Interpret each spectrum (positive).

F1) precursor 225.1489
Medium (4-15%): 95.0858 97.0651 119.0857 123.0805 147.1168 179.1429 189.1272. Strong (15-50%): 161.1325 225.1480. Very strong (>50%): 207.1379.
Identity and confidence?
Composition C13H21O3+; not identified further. Retention 491 s.

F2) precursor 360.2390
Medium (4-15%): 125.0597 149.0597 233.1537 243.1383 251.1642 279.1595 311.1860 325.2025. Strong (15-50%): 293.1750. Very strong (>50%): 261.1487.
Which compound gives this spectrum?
Likely formula C18H30O6 ([M+NH4]+, ion C18H34NO6+). Retention 504 s.

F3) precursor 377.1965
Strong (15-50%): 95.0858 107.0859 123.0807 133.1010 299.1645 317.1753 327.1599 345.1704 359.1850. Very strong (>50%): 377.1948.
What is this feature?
Likely formula C21H28O6 ([M+H]+, ion C21H29O6+). Class: Prenol lipids. Retention 497 s.

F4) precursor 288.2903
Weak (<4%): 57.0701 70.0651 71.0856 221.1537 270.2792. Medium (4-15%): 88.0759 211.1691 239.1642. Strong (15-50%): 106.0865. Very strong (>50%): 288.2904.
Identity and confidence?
Composition C17H38NO2+; not identified further. Retention 496 s.

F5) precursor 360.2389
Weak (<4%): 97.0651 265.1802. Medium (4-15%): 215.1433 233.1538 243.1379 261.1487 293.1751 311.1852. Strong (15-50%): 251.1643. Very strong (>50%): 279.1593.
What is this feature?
Likely formula C18H30O6 ([M+NH4]+, ion C18H34NO6+). Retention 497 s.

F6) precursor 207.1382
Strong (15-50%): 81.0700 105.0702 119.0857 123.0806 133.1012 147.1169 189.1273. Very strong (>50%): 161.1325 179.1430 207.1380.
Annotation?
Composition C13H19O2+; not identified further. Retention 497 s.

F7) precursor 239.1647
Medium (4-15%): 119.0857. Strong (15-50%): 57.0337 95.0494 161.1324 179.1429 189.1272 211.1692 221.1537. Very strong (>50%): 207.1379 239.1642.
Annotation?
Peaks explained: 221.1537 C14H21O2+, 207.1379 C13H19O2+, 179.1429 C12H19O+. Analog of Methyl jasmonate (CCC=CCC1C(=O)CCC1CC(=O)OC); mass difference +14.0157, +CH2. Formula C14H22O3, [M+H]+. The scaffold is a hypothesis. Retention 498 s.

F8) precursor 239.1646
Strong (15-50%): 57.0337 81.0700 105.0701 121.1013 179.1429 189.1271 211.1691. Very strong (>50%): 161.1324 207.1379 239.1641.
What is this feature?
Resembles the [M+H]+ spectrum of Methyl jasmonate (CCC=CCC1C(=O)CCC1CC(=O)OC, m/z 225.1485); the precursor differs by +CH2. So [M+H]+ of C14H22O3. The link is tentative. Retention 492 s.

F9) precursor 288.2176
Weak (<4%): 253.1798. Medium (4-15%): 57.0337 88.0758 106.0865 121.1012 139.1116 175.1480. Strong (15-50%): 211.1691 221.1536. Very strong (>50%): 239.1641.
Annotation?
Composition C15H30NO4+; not identified further. Retention 499 s.

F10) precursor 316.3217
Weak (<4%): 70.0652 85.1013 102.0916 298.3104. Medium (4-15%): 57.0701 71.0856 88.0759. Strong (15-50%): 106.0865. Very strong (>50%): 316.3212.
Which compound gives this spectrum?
Composition C19H42NO2+; not identified further. Retention 496 s.

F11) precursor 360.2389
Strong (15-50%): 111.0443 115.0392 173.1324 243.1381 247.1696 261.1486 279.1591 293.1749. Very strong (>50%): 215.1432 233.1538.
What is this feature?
Fragment formulas: 293.1749 C17H25O4+, 261.1486 C16H21O3+, 233.1538 C15H21O2+, 215.1432 C15H19O+. Likely formula C18H30O6 ([M+NH4]+, ion C18H34NO6+). Retention 486 s.

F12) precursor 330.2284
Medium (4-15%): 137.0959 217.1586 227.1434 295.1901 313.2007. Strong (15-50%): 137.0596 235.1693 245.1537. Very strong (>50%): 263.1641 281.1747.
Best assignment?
Main product ions: 281.1747 C16H25O4+, 263.1641 C16H23O3+. Composition C17H32NO5+; not identified further. Retention 485 s.

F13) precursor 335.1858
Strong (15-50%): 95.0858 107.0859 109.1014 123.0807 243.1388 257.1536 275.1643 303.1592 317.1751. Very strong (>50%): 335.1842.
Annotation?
Fragment formulas: 317.1751 C19H25O4+, 303.1592 C18H23O4+, 275.1643 C17H23O3+, 257.1536 C17H21O2+, 243.1388 C16H19O2+, 109.1014 C8H13+. Composition C19H27O5+; not identified further. Retention 498 s.

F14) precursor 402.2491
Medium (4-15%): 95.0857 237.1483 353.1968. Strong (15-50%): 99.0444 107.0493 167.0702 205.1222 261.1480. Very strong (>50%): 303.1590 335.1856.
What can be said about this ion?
Peaks explained: 335.1856 C19H27O5+, 303.1590 C18H23O4+, 167.0702 C9H11O3+, 107.0493 C7H7O+. Likely formula C20H32O7 ([M+NH4]+, ion C20H36NO7+). Retention 492 s.

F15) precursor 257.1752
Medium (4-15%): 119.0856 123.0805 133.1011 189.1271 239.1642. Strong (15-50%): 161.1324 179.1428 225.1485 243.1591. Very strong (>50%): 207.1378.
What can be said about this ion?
Main product ions: 243.1591 C13H23O4+, 207.1378 C13H19O2+, 161.1324 C12H17+. Composition C14H25O4+; not identified further. Retention 489 s.

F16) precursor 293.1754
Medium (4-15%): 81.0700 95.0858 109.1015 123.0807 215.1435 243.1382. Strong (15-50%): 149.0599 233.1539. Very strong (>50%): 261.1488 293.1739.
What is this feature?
Composition C17H25O4+; not identified further. Retention 505 s.

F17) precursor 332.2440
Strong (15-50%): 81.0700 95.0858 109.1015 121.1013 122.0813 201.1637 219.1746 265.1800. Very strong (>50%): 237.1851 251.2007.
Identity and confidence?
Fragments: 251.2007 C16H27O2+, 237.1851 C15H25O2+, 219.1746 C15H23O+, 201.1637 C15H21+, 109.1015 C8H13+, 95.0858 C7H11+. Composition C17H34NO5+; not identified further. Retention 504 s.

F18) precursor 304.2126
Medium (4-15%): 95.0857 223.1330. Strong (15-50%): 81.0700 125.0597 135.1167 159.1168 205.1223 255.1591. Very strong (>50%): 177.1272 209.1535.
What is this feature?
Fragment formulas: 209.1535 C13H21O2+, 177.1272 C12H17O+, 159.1168 C12H15+. Composition C15H30NO5+; not identified further. Retention 488 s.

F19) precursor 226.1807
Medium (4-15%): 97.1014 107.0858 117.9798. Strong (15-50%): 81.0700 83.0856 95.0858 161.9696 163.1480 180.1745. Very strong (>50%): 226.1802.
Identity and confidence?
Composition C13H24NO2+; not identified further. Retention 486 s.

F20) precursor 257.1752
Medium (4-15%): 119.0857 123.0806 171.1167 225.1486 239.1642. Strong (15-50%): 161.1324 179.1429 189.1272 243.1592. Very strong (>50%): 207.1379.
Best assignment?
Composition C14H25O4+; not identified further. Retention 495 s.

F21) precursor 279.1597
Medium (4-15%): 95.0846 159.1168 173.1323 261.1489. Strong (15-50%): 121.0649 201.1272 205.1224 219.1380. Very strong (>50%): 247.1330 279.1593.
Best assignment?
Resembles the [M+H]+ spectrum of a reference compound (CC(C(=O)O)=C1CCC2(C)CCC(=O)C(C)C2C1=O, m/z 265.1434); the precursor differs by +CH2. So [M+H]+ of C16H22O4. The formula is firmer than the structure. Retention 486 s.

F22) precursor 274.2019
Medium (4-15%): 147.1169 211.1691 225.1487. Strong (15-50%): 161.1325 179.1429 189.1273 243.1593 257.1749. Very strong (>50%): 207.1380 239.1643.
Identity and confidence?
Composition C14H28NO4+; not identified further. Retention 499 s.

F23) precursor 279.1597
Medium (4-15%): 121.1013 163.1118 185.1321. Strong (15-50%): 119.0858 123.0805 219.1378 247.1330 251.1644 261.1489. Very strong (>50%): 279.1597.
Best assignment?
Composition C16H23O4+; not identified further. Retention 497 s.

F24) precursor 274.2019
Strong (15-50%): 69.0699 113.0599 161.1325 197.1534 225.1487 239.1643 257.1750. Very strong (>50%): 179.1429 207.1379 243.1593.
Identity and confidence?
Composition C14H28NO4+; not identified further. Retention 487 s.

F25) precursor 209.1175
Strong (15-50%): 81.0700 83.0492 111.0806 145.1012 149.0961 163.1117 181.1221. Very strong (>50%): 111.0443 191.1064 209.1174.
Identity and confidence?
Composition C12H17O3+; not identified further. Retention 484 s.

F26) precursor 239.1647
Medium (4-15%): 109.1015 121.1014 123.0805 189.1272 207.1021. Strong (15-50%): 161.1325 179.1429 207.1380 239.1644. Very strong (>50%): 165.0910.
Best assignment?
Main product ions: 207.1380 C13H19O2+, 189.1272 C13H17O+, 179.1429 C12H19O+, 165.0910 C10H13O2+, 161.1325 C12H17+, 109.1015 C8H13+. Composition C14H23O3+; not identified further. Retention 487 s.

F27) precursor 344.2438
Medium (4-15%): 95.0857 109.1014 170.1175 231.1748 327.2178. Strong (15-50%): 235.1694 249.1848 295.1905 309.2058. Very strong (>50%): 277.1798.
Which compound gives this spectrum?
Fragments: 309.2058 C18H29O4+, 295.1905 C17H27O4+, 277.1798 C17H25O3+, 249.1848 C16H25O2+, 235.1694 C15H23O2+, 109.1014 C8H13+. Composition C18H34NO5+; not identified further. Retention 494 s.

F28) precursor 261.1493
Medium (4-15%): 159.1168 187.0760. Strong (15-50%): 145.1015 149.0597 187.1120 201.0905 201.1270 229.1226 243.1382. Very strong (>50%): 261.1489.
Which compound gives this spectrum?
Composition C16H21O3+; not identified further. Retention 505 s.

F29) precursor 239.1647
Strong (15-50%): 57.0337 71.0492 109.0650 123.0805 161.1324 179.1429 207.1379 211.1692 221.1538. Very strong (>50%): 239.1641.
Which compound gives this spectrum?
Peaks explained: 221.1538 C14H21O2+, 207.1379 C13H19O2+. Composition C14H23O3+; not identified further. Retention 504 s.

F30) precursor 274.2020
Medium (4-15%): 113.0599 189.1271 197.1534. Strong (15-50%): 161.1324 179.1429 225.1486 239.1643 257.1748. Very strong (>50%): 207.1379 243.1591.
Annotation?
Composition C14H28NO4+; not identified further. Retention 494 s.

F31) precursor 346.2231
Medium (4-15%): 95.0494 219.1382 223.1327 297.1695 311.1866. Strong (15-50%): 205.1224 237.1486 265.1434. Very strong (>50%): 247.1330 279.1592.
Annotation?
Main product ions: 311.1866 C17H27O5+, 279.1592 C16H23O4+, 265.1434 C15H21O4+, 247.1330 C15H19O3+, 237.1486 C14H21O3+, 219.1382 C14H19O2+. Likely formula C17H28O6 ([M+NH4]+, ion C17H32NO6+). Retention 486 s.

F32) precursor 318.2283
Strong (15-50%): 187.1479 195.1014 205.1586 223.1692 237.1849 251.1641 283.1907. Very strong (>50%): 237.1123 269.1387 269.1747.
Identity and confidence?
Likely formula C16H28O5 ([M+NH4]+, ion C16H32NO5+). Retention 485 s.

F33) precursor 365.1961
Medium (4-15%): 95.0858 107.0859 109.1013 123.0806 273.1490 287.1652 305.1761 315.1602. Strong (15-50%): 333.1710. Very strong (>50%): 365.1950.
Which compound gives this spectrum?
Peaks explained: 333.1710 C19H25O5+, 315.1602 C19H23O4+, 305.1761 C18H25O4+, 287.1652 C18H23O3+, 107.0859 C8H11+, 95.0858 C7H11+. Composition C20H29O6+; not identified further. Retention 496 s.

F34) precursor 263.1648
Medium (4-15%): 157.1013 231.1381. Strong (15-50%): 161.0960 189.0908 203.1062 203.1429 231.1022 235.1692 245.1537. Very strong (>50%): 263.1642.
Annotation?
Fragment formulas: 245.1537 C16H21O2+, 235.1692 C15H23O2+, 203.1062 C13H15O2+. Composition C16H23O3+; not identified further. May be an in-source fragment. Retention 485 s.

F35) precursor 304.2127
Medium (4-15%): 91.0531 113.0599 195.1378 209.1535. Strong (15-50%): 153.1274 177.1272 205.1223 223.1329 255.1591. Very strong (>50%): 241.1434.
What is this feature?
Composition C15H30NO5+; not identified further. Retention 505 s.

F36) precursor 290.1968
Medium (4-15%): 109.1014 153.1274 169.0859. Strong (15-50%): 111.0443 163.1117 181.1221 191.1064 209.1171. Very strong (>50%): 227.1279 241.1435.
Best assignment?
Main product ions: 241.1435 C13H21O4+, 227.1279 C12H19O4+. Likely formula C14H24O5 ([M+NH4]+, ion C14H28NO5+). Retention 488 s.

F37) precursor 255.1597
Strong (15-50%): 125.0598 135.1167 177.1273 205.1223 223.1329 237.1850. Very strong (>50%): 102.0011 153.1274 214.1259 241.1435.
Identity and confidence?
Composition C14H23O4+; not identified further. Retention 503 s.

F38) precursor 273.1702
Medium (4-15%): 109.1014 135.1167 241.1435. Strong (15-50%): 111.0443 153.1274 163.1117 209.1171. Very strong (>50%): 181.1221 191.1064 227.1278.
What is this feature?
Likely formula C14H24O5 ([M+H]+, ion C14H25O5+). Retention 483 s.

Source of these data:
Listed for the study as a whole: environmental samples, Synechococcus
Mass spectrometer: Q Exactive
Method: positive mode, Q Exactive, MS2 DDA
Material: marine DOM extract with 15 ug/mL algae extract added
Study: DOM LCMS Interlab Ring Trial - Lab 2
